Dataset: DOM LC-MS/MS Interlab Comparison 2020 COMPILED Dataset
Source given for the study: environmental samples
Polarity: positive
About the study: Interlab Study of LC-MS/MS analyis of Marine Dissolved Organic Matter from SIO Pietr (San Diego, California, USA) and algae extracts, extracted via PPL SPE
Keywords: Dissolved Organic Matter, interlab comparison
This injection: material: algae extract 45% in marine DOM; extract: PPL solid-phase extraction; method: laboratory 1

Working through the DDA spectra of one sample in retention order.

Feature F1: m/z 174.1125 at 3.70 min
83.049|179 [C5H7O+ loss of C3H9NO2];85.065|77 [C5H9O+ loss of C3H7NO2];86.068|77;93.070|110 [C7H9+ loss of CH7NO3];97.065|209 [C6H9O+ loss of C2H7NO2];100.076|999;100.112|70;111.081|212 [C7H11O+ loss of CH5NO2];115.076|96 [C6H11O2+ loss of C2H5NO];128.079|137;128.107|69;128.144|163;139.076|327 [C8H11O2+ loss of H2O + NH3];146.060|89;156.045|160;156.102|131 [C8H14NO2+ loss of H2O];157.086|264 [C8H13O3+ loss of NH3];174.113|103 [precursor]
Annotation?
Composition C8H16NO3+; not identified further.

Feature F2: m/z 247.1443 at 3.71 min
95.048|18;109.065|39 [C7H9O+];115.038|20;123.080|15;127.075|17;137.059|19;155.070|16;169.085|15;174.115|16;185.080|22;186.116|25;187.087|25;197.081|25;201.102|16;201.139|180 [C13H17N2+ loss of CH2O2];229.097|53;229.134|704 [C14H17N2O+ loss of H2O];247.145|999 [precursor]
Which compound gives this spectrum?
Composition C14H19N2O2+; not identified further.

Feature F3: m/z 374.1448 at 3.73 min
231.102|210 [C14H15O3+];247.097|405 [C14H15O4+];247.133|215 [C15H19O3+];257.081|201 [C15H13O4+];265.143|241 [C15H21O4+];275.092|512 [C15H15O5+ loss of CH9NO4];275.127|213;293.102|722 [C15H17O6+ loss of CH7NO3];293.138|237;303.087|239 [C16H15O6+ loss of H9NO3];303.123|250;311.113|475 [C15H19O7+ loss of CH5NO2];311.149|308;321.097|835 [C16H17O7+ loss of 2 H2O + NH3];321.134|337;339.108|999 [C16H19O8+ loss of H2O + NH3];339.144|326;357.118|395 [C16H21O9+ loss of NH3]
Annotation?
Composition C16H24NO9+; not identified further.

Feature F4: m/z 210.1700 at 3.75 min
99.080|51 [C6H11O+];105.070|55 [C8H9+];117.091|999 [C6H13O2+ loss of C3H11NO2];136.076|56;150.091|57;152.071|104;164.070|81;164.107|136;165.091|94;168.064|48;168.102|71;175.133|79 [C9H19O3+ loss of H2O + NH3];178.086|56;192.065|95;192.102|280;192.139|108;193.086|49;193.144|471 [C9H21O4+ loss of NH3]
What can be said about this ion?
Ion C9H24NO4+, likely [M+NH4]+ of C9H20O4; structure open. Class: Organooxygen compounds.

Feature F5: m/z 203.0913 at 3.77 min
83.086|36;93.070|127 [C7H9+];97.065|132 [C6H9O+];111.080|188 [C7H11O+ loss of C2H4O4];115.075|92 [C6H11O2+ loss of C3H4O3];121.065|47 [C8H9O+ loss of CH6O4];125.060|27;139.075|999 [C8H11O2+ loss of CH2O2 + H2O];167.070|270 [C9H11O3+ loss of 2 H2O]
What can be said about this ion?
Ion C9H15O5+, likely [M+H]+ of C9H14O5; structure open.

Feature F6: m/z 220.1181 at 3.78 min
93.070|74 [C7H9+];97.065|124 [C6H9O+];111.081|111 [C7H11O+];115.075|168 [C6H11O2+];121.065|24;125.060|31;139.075|999 [C8H11O2+ loss of CH7NO3];143.070|54 [C7H11O3+ loss of C2H7NO2];167.070|803 [C9H11O3+ loss of 2 H2O + NH3];185.046|22;185.081|116 [C9H13O4+ loss of H2O + NH3];192.088|21;202.072|56;202.123|21;203.092|22
Annotation?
Composition C9H18NO5+; not identified further.

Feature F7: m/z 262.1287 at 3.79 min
97.065|21;107.049|21;111.044|60 [C6H7O2+];121.065|28;135.080|44 [C9H11O+];139.075|27;149.060|36;163.076|96 [C10H11O2+ loss of CH9NO4];167.070|480 [C9H11O3+ loss of C2H9NO3];172.133|25;181.086|181 [C10H13O3+ loss of CH7NO3];191.070|36;199.096|31;200.128|23;209.081|999 [C11H13O4+ loss of 2 H2O + NH3];227.092|104 [C11H15O5+ loss of H2O + NH3];245.102|21
What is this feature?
Ion C11H20NO6+, likely [M+NH4]+ of C11H16O6; structure open.

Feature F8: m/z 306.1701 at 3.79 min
96.081|107 [C6H10N+];127.039|86 [C6H7O3+];145.049|48 [C6H9O4+];169.086|26 [C9H13O3+];185.081|26 [C9H13O4+];225.112|35 [C12H17O4+ loss of C5H7N];228.138|73 [C15H18NO+ loss of C2H6O3];243.123|26;253.107|36;256.133|103 [C16H18NO2+ loss of CH6O2];260.165|47 [C16H22NO2+ loss of CH2O2];260.201|48;262.180|29 [C16H24NO2+ loss of CO2];271.117|35;274.144|178 [C16H20NO3+ loss of CH4O];288.160|147 [C17H22NO3+ loss of H2O];288.196|37;306.170|999 [precursor]
What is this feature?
Ion C17H24NO4+, likely [M+H]+ of C17H23NO4; structure open.

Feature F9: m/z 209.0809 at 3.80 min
93.070|48 [C7H9+];107.049|395 [C7H7O+];107.086|39;111.044|80 [C6H7O2+ loss of C5H6O2];117.070|37;121.065|367 [C8H9O+ loss of C3H4O3];135.081|231 [C9H11O+ loss of C2H2O3];139.075|63 [C8H11O2+ loss of C3H2O2];147.081|46 [C10H11O+ loss of CH2O3];149.060|294 [C9H9O2+ loss of C2H4O2];163.075|214 [C10H11O2+ loss of CH2O2];164.107|45;167.070|999 [C9H11O3+ loss of C2H2O];181.086|107 [C10H13O3+ loss of CO];191.034|85;191.084|65;192.138|61;209.079|208 [precursor]
Best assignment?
Composition C11H13O4+; not identified further.

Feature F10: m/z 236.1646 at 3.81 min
95.086|9;96.081|13 [C6H10N+];105.070|9;114.091|34 [C6H12NO+];119.086|24 [C9H11+];150.092|7;152.107|18 [C9H14NO+ loss of C5H8O];159.065|14;164.107|12 [C10H14NO+ loss of C4H8O];190.123|28 [C12H16NO+ loss of C2H6O];190.159|10 [C13H20N+ loss of CH2O2];194.154|10 [C12H20NO+ loss of C2H2O];200.143|8;208.170|12 [C13H22NO+ loss of CO];218.084|13;218.120|43;218.154|237 [C14H20NO+ loss of H2O];236.165|999 [precursor]
Best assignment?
Composition C14H22NO2+; not identified further.

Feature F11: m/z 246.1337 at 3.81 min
95.049|221 [C6H7O+];107.049|52 [C7H7O+];151.076|999 [C9H11O2+ loss of C2H9NO3];153.055|230 [C8H9O3+ loss of C3H11NO2];165.091|68 [C10H13O2+ loss of CH7NO3];193.086|50 [C11H13O3+ loss of 2 H2O + NH3];211.097|566 [C11H15O4+ loss of H2O + NH3];229.108|28
Which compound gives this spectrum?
Ion C11H20NO5+, likely [M+NH4]+ of C11H16O5; structure open.
Ranked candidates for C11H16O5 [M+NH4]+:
4,7,10-trioxoundecanoic acid, CC(=O)CCC(=O)CCC(=O)CCC(=O)O 0.33
something else 0.67

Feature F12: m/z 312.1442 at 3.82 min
80.050|98 [C5H6N+];88.039|99 [C3H6NO2+];95.086|145 [C7H11+];126.055|90 [C6H8NO2+];133.101|98 [C10H13+];152.071|87 [C8H10NO2+];161.096|216 [C11H13O+];175.112|116 [C12H15O+];191.107|81 [C12H15O2+];193.122|183 [C12H17O2+];202.123|115 [C13H16NO+];203.107|107 [C13H15O2+];220.133|193 [C13H18NO2+ loss of C2H4O4];248.128|248 [C14H18NO3+ loss of CH2O2 + H2O];266.139|892 [C14H20NO4+ loss of CH2O2];294.097|70;294.134|132 [C15H20NO5+ loss of H2O];312.144|999 [precursor]
What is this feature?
Neutral formula C15H21NO6 ([M+H]+); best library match 3-Pyrrolidineacetic acid, 2-carboxy-4-[(1Z,3E,5R)-5-carboxy-1-methyl-1,3-hexadien-1-yl]-, (2S,3S,4S)-, SMILES CC(=CC=CC(C)C(=O)O)C1CNC(C(=O)O)C1CC(=O)O. (Carboxylic acids and derivatives)
